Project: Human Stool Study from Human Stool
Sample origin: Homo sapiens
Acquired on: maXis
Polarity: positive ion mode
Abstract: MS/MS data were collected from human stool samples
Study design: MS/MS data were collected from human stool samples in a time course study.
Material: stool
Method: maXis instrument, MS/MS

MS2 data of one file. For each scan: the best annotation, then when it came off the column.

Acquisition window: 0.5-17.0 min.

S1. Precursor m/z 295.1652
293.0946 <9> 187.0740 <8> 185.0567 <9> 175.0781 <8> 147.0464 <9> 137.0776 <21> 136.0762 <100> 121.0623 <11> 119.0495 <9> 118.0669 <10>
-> Likely formula C15H22N2O4 ([M+H]+, ion C15H23N2O4+). Likely class: Carboxylic acids and derivatives. tR 1.7 min.
Assigned peaks: 119.0495 C8H7O+; 136.0762 C8H10NO+; 185.0567 C7H9N2O4+; 187.0740 C12H11O2+

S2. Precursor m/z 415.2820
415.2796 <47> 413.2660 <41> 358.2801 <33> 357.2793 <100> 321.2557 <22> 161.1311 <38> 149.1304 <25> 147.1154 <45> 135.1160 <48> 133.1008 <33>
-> Ion formula C24H40NaO4+; adduct and structure open. Likely class: Steroids and steroid derivatives. tR 7.8 min.
Assigned peaks: 133.1008 C10H13+; 135.1160 C10H15+; 161.1311 C12H17+; 357.2793 C24H37O2+ (H3NaO2 lost); 415.2796 C24H40NaO4+ (precursor)

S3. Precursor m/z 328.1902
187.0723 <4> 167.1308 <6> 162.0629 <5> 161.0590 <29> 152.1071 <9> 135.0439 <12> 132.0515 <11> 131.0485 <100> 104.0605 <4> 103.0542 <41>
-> Ion formula C20H26NO3+; adduct and structure open. Likely class: Benzodioxoles. tR 8.9 min.
Assigned peaks: 103.0542 C8H7+; 131.0485 C9H7O+; 135.0439 C8H7O2+; 152.1071 C9H14NO+; 161.0590 C10H9O2+

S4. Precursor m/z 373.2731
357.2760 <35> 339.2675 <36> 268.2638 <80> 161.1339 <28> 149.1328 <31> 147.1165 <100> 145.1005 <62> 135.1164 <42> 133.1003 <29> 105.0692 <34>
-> Ion formula C24H37O3+; adduct and structure open. tR 8.0 min.
Structure candidates, most likely first: 12-Ketolithocholic acid, CC(CCC(=O)O)C1CCC2C3CCC4CC(O)CCC4(C)C3CC(=O)C12C as [M+H-H2O]+ 0.25; CC(C=CC(=O)O)C1CCC2C3CCC4CCCCC4(C)C3CC(=O)C12C as [M+H]+ 0.16; 7beta-Hydroxy-12-oxo-5beta-cholan-24-oic Acid, CC(CCC(=O)O)C1CCC2C3C(O)CC4CCCCC4(C)C3CC(=O)C12C as [M+H-H2O]+ 0.06; 3a,7k-chenodeoxy-cholic-acid, CC(CCC(=O)O)C1CCC2C3C(=O)CC4CC(O)CCC4(C)C3CCC12C as [M+H-H2O]+ 0.03; something else 0.50
Assigned peaks: 105.0692 C8H9+; 133.1003 C10H13+; 135.1164 C10H15+; 145.1005 C11H13+; 147.1165 C11H15+; 149.1328 C11H17+

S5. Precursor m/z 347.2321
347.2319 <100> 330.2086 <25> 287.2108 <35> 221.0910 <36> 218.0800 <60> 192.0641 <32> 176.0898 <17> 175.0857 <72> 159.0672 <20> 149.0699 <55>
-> Likely formula C20H30N2O3 ([M+H]+, ion C20H31N2O3+). tR 7.1 min.
Assigned peaks: 149.0699 C8H9N2O+; 159.0672 C10H9NO+•; 175.0857 C10H11N2O+; 192.0641 C10H10NO3+; 218.0800 C12H12NO3+; 221.0910 C11H13N2O3+; 287.2108 C18H27N2O+ (C2H4O2 lost); 347.2319 C20H31N2O3+ (precursor)

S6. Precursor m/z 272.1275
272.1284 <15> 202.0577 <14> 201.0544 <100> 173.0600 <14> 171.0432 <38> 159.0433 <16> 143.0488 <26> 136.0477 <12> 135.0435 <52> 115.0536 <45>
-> [M+H]+, C16H17NO3, O=C(C=CC=Cc1ccc2c(c1)OCO2)N1CCCC1, Piperyline [level 2]. Compound class: Benzodioxoles. tR 6.8 min.
Assigned peaks: 115.0536 C9H7+; 135.0435 C8H7O2+; 143.0488 C10H7O+; 159.0433 C10H7O2+; 171.0432 C11H7O2+; 173.0600 C11H9O2+ from *C=CC=Cc1ccc2c(c1)OCO2; 201.0544 C12H9O3+ from *C(=O)C=CC=Cc1ccc2c(c1)OCO2; 272.1284 C16H18NO3+ (precursor)

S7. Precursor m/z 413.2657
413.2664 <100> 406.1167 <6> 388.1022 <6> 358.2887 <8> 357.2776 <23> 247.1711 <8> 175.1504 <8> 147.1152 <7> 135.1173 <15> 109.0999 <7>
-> Likely formula C24H38O4 ([M+Na]+, ion C24H38NaO4+). Likely class: Steroids and steroid derivatives. tR 7.8 min.
Structure candidates for C24H38O4 [M+Na]+, most likely first: Apocholic acid, CC(CCC(=O)O)C1CCC2=C3CCC4CC(O)CCC4(C)C3CC(O)C21C 0.45; 3a,7k-chenodeoxy-cholic-acid, CC(CCC(=O)O)C1CCC2C3C(=O)CC4CC(O)CCC4(C)C3CCC12C 0.06; CC(CCC(=O)O)C1CCC2C3CC(=O)C4CC(O)CCC4(C)C3CCC12C 0.05; 3beta-Hydroxy-11-oxo-5beta-cholan-24-oic Acid, CC(CCC(=O)O)C1CCC2C3CCC4CC(O)CCC4(C)C3C(=O)CC12C 0.04; something else 0.40
Assigned peaks: 109.0999 C8H13+; 135.1173 C10H15+; 413.2664 C24H38NaO4+ (precursor)

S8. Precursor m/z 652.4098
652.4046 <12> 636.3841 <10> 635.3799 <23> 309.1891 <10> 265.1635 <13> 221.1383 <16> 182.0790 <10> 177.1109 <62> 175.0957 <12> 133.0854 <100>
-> Likely formula C28H58O15 ([M+NH4]+, ion C28H62NO15+). Likely class: Organooxygen compounds. tR 4.2 min.
Structure candidates for C28H58O15 [M+NH4]+, most likely first: HO-PEG14-OH, OCCOCCOCCOCCOCCOCCOCCOCCOCCOCCOCCOCCOCCOCCO 0.30; something else 0.70
Assigned peaks: 133.0854 C6H13O3+; 175.0957 C8H15O4+; 177.1109 C8H17O4+; 221.1383 C10H21O5+; 265.1635 C12H25O6+; 309.1891 C14H29O7+; 635.3799 C28H59O15+ (NH3 lost); 652.4046 C28H62NO15+ (precursor)

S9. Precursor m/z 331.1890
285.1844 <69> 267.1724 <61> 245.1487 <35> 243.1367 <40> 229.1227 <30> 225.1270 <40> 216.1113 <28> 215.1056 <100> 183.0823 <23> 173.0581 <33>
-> Formula C20H26O4, ion [M+H]+. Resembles carnosol (CC(C)c1cc2c(c(O)c1O)C13CCCC(C)(C)C1CC2OC3=O) but not peak for peak; possibly an isomer. Belongs to Prenol lipids. tR 8.7 min.
Assigned peaks: 173.0581 C11H9O2+; 215.1056 C14H15O2+; 225.1270 C16H17O+; 229.1227 C15H17O2+; 243.1367 C16H19O2+ (C4H8O2 lost); 267.1724 C19H23O+ (CH2O2 + H2O lost); 285.1844 C19H25O2+ (CH2O2 lost)

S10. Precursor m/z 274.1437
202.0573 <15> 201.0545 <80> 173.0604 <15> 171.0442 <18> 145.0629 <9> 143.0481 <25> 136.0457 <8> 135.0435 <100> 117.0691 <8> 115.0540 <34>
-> Tentative: Piperlonguminine (C16H19NO3, [M+H]+), C(C=CC(=O)NCC(C)C)=Cc1ccc2c(c1)OCO2, or a close isomer. Class: Organoheterocyclic compounds > Benzodioxoles. tR 7.3 min.
Assigned peaks: 115.0540 C9H7+; 117.0691 C9H9+; 135.0435 C8H7O2+; 143.0481 C10H7O+; 171.0442 C11H7O2+; 173.0604 C11H9O2+; 201.0545 C12H9O3+ (C4H11N lost)

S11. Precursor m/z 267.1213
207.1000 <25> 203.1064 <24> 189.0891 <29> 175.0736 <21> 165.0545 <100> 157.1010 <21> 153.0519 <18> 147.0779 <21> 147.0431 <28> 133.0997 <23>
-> Ion formula C14H19O5+; adduct and structure open. tR 5.0 min.
Assigned peaks: 133.0997 C10H13+; 147.0431 C9H7O2+; 157.1010 C12H13+; 165.0545 C9H9O3+; 203.1064 C13H15O2+ (CH2O2 + H2O lost); 207.1000 C12H15O3+ (C2H4O2 lost)

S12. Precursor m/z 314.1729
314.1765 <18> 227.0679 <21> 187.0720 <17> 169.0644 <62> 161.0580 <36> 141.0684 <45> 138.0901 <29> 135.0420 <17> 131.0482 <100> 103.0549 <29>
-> Ion formula C19H24NO3+; adduct and structure open. Likely class: Benzodioxoles. tR 8.3 min.
Assigned peaks: 103.0549 C8H7+; 131.0482 C9H7O+; 138.0901 C8H12NO+; 141.0684 C11H9+; 169.0644 C12H9O+; 314.1765 C19H24NO3+ (precursor)

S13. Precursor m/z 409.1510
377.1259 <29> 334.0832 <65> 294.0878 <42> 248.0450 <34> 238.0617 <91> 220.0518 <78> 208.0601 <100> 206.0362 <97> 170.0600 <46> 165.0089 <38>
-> C20H25ClN2O5, seen as [M+H]+; assigned to amlodipine, CCOC(=O)C1=C(COCCN)NC(C)=C(C(=O)OC)C1c1ccccc1Cl. tR 6.0 min.
Structure candidates for C20H25ClN2O5 [M+H]+, most likely first: amlodipine, CCOC(=O)C1=C(COCCN)NC(C)=C(C(=O)OC)C1c1ccccc1Cl 0.97; something else 0.03
Assigned peaks: 165.0089 C9H6ClO+; 170.0600 C11H8NO+; 206.0362 C11H9ClNO+; 208.0601 C10H10NO4+; 220.0518 C12H11ClNO+; 238.0617 C12H13ClNO2+; 248.0450 C13H11ClNO2+; 294.0878 C15H17ClNO3+; 334.0832 C17H17ClNO4+ from *C1=C(C(=O)OCC)C(c2ccccc2Cl)C(C(=O)OC)=C(C)N1; 377.1259 C19H22ClN2O4+ (CH4O lost)

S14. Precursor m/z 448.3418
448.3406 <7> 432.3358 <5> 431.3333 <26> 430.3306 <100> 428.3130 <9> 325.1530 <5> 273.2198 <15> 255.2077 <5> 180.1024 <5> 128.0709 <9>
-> Ion formula C27H46NO4+; adduct and structure open. Likely class: Steroids and steroid derivatives. tR 5.3 min.
Assigned peaks: 128.0709 C6H10NO2+; 180.1024 C10H14NO2+; 273.2198 C19H29O+; 430.3306 C27H44NO3+ (H2O lost); 448.3406 C27H46NO4+ (precursor)

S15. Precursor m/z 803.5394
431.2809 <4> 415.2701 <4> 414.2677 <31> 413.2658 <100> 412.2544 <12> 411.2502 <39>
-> Ion formula C48H76NaO8+; adduct and structure open. Likely class: Steroids and steroid derivatives. tR 8.1 min.

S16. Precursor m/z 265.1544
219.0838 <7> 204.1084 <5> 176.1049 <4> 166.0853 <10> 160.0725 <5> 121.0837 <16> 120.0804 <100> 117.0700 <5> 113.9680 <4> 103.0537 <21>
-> Likely formula C14H20N2O3 ([M+H]+, ion C14H21N2O3+). Likely class: Carboxylic acids and derivatives. tR 1.7 min.
Structure candidates for C14H20N2O3 [M+H]+, most likely first: 2-(butylcarbamoylamino)-3-phenylpropanoic acid, CCCCNC(=O)NC(Cc1ccccc1)C(=O)O 0.20; 2-(butan-2-ylcarbamoylamino)-3-phenylpropanoic acid, CCC(C)NC(=O)NC(Cc1ccccc1)C(=O)O 0.05; Phenylalanylvaline, CC(C)C(NC(=O)C(N)Cc1ccccc1)C(=O)O 0.03; something else 0.72
Assigned peaks: 103.0537 C8H7+; 117.0700 C9H9+; 120.0804 C8H10N+; 166.0853 C9H12NO2+ (C5H9NO lost)

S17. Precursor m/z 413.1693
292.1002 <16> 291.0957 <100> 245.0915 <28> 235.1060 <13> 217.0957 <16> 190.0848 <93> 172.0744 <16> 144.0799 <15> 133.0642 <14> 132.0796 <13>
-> Likely formula C22H24N2O6 ([M+H]+, ion C22H25N2O6+). Likely class: Carboxylic acids and derivatives. tR 3.8 min.
Structure candidates for C22H24N2O6 [M+H]+, most likely first: O=C(O)CN1C(=O)C(NC(CC(O)c2ccccc2)C(=O)O)CCc2ccccc21 (in silico) 0.19; something else 0.81
Assigned peaks: 132.0796 C9H10N+; 133.0642 C9H9O+; 144.0799 C10H10N+; 172.0744 C11H10NO+; 190.0848 C11H12NO2+; 217.0957 C12H13N2O2+; 235.1060 C12H15N2O3+; 245.0915 C13H13N2O3+; 291.0957 C14H15N2O5+

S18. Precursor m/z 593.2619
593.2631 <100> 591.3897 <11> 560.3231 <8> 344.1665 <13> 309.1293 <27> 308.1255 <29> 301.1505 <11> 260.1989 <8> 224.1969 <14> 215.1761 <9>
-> Ion formula C34H38N2NaO6+; adduct and structure open. Likely class: Benzodioxoles. Another ion of the same compound would help confirm this. tR 8.9 min.
Assigned peaks: 224.1969 C12H27NNaO+; 301.1505 C15H22N2NaO3+; 309.1293 C14H22NaO6+; 593.2631 C34H38N2NaO6+ (precursor)

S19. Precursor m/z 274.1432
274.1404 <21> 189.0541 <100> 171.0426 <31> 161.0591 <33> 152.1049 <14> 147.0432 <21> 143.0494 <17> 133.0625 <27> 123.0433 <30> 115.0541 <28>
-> Ion formula C16H20NO3+; adduct and structure open. tR 5.7 min.
Assigned peaks: 115.0541 C9H7+; 123.0433 C7H7O2+; 143.0494 C10H7O+; 147.0432 C9H7O2+; 161.0591 C10H9O2+; 171.0426 C11H7O2+; 189.0541 C11H9O3+ (C5H11N lost); 274.1404 C16H20NO3+ (precursor)

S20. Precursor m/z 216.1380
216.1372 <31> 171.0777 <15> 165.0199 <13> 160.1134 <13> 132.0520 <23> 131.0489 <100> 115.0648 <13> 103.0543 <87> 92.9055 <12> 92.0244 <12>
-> Ion formula C14H18NO+; adduct and structure open. tR 6.8 min.
Assigned peaks: 92.0244 C6H4O+•; 103.0543 C8H7+; 131.0489 C9H7O+ (C5H11N lost); 216.1372 C14H18NO+ (precursor)

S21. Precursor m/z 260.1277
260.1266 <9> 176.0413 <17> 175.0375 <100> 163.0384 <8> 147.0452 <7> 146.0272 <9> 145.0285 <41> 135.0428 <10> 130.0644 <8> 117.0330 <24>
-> Ion formula C15H18NO3+; adduct and structure open. Likely class: Benzodioxoles. tR 6.8 min.
Assigned peaks: 117.0330 C8H5O+; 130.0644 C9H8N+; 135.0428 C8H7O2+; 145.0285 C9H5O2+; 163.0384 C9H7O3+ (C6H11N lost); 175.0375 C10H7O3+ (C5H11N lost); 260.1266 C15H18NO3+ (precursor)

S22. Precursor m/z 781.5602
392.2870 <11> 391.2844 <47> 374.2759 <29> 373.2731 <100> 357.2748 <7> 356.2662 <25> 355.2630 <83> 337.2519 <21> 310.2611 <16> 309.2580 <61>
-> Ion formula C48H77O8+; adduct and structure open. Likely class: Steroids and steroid derivatives. tR 7.9 min.
Assigned peaks: 309.2580 C23H33+; 337.2519 C24H33O+; 355.2630 C24H35O2+; 373.2731 C24H37O3+; 391.2844 C24H39O4+

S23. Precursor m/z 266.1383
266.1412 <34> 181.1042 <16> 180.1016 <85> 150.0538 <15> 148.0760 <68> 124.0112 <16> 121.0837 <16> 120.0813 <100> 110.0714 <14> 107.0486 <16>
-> Ion formula C14H20NO4+; adduct and structure open. tR 2.0 min.
Assigned peaks: 107.0486 C7H7O+; 120.0813 C8H10N+; 148.0760 C9H10NO+; 150.0538 C8H8NO2+; 180.1016 C10H14NO2+ (C4H6O2 lost); 266.1412 C14H20NO4+ (precursor)

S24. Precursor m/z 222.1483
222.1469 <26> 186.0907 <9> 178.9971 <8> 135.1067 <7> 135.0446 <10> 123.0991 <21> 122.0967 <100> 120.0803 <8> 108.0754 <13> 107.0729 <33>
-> Ion formula C13H20NO2+; adduct and structure open. tR 1.3 min.
Assigned peaks: 107.0729 C7H9N+•; 120.0803 C8H10N+; 122.0967 C8H12N+; 135.0446 C8H7O2+ (C5H13N lost); 222.1469 C13H20NO2+ (precursor)

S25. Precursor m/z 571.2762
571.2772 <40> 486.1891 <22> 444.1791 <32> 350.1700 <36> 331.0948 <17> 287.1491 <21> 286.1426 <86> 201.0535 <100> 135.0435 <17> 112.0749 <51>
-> Ion formula C34H39N2O6+; adduct and structure open. Likely class: Benzodioxoles. tR 8.9 min.
Assigned peaks: 112.0749 C6H10NO+; 135.0435 C8H7O2+; 201.0535 C12H9O3+; 286.1426 C17H20NO3+; 287.1491 C14H23O6+; 331.0948 C21H15O4+; 350.1700 C19H26O6+•; 444.1791 C27H26NO5+; 486.1891 C29H28NO6+ (C5H11N lost); 571.2772 C34H39N2O6+ (precursor)

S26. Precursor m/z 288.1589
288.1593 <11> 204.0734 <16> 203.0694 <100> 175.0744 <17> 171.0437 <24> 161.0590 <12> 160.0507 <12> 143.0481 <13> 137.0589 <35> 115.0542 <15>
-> Ion formula C17H22NO3+; adduct and structure open. Likely class: Phenols. tR 6.4 min.
Assigned peaks: 115.0542 C9H7+; 137.0589 C8H9O2+; 143.0481 C10H7O+; 160.0507 C10H8O2+•; 161.0590 C10H9O2+; 171.0437 C11H7O2+; 175.0744 C11H11O2+; 203.0694 C12H11O3+ (C5H11N lost); 288.1593 C17H22NO3+ (precursor)

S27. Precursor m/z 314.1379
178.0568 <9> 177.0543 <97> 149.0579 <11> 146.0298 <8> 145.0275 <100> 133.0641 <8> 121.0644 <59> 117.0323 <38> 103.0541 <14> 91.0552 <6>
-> C18H19NO4, seen as [M+H]+. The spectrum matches feruloyltyramine, COc1cc(C=CC(=O)NCCc2ccc(O)cc2)ccc1O (MSI level 2). A positional isomer or stereoisomer could give the same spectrum. (Benzenoids > Phenols). tR 5.1 min.
Assigned peaks: 91.0552 C7H7+ benzyl/tropylium; 103.0541 C8H7+; 117.0323 C8H5O+; 121.0644 C8H9O+ from *CCc1ccc(O)cc1; 145.0275 C9H5O2+; 177.0543 C10H9O3+ feruloyl acylium

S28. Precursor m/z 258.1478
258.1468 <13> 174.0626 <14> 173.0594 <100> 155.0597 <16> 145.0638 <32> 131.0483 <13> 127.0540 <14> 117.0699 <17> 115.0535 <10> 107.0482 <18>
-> Ion formula C16H20NO2+; adduct and structure open. tR 6.3 min.
Assigned peaks: 107.0482 C7H7O+; 115.0535 C9H7+; 117.0699 C9H9+; 127.0540 C10H7+; 131.0483 C9H7O+; 145.0638 C10H9O+; 173.0594 C11H9O2+ (C5H11N lost); 258.1468 C16H20NO2+ (precursor)

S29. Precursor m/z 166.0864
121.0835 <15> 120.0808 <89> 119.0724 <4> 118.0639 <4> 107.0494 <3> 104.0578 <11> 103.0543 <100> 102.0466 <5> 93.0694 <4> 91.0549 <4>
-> Ion formula C9H12NO2+; adduct and structure open. tR 0.5 min.
Assigned peaks: 91.0549 C7H7+ (C2H5NO2 lost); 103.0543 C8H7+ (CH5NO2 lost); 120.0808 C8H10N+ (CH2O2 lost)

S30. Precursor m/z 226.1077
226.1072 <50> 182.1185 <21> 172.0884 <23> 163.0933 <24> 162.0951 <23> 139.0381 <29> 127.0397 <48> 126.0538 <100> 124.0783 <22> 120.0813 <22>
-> Likely formula C11H15NO4 ([M+H]+, ion C11H16NO4+). tR 0.8 min.
Assigned peaks: 120.0813 C8H10N+; 126.0538 C6H8NO2+; 127.0397 C6H7O3+ (C5H9NO lost); 139.0381 C7H7O3+ (C4H9NO lost); 182.1185 C10H16NO2+ (CO2 lost); 226.1072 C11H16NO4+ (precursor)

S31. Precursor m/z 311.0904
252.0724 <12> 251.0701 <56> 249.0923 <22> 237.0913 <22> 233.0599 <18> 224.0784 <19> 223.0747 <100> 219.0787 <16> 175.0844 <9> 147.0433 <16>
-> Ion formula C18H15O5+; adduct and structure open. tR 4.6 min.
Assigned peaks: 147.0433 C9H7O2+; 219.0787 C16H11O+ (C2H4O4 lost); 223.0747 C15H11O2+ (C3H4O3 lost); 233.0599 C16H9O2+ (C2H6O3 lost); 237.0913 C16H13O2+ (C2H2O3 lost); 249.0923 C17H13O2+ (CH2O3 lost); 251.0701 C16H11O3+ (C2H4O2 lost)

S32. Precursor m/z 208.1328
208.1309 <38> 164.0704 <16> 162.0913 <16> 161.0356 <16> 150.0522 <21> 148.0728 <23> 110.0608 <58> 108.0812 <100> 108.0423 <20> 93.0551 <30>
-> Ion formula C12H18NO2+; adduct and structure open. tR 0.6 min.
Assigned peaks: 108.0812 C7H10N+; 110.0608 C6H8NO+ (C6H10O lost); 162.0913 C10H12NO+ (C2H6O lost); 164.0704 C9H10NO2+ (C3H8 lost); 208.1309 C12H18NO2+ (precursor)

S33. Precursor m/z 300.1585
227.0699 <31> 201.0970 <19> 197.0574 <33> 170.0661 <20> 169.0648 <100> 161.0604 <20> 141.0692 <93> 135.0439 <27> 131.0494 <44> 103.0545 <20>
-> Ion formula C18H22NO3+; adduct and structure open. Likely class: Benzodioxoles. tR 8.2 min.
Assigned peaks: 103.0545 C8H7+; 131.0494 C9H7O+; 135.0439 C8H7O2+; 141.0692 C11H9+; 161.0604 C10H9O2+; 169.0648 C12H9O+; 227.0699 C14H11O3+ (C4H11N lost)
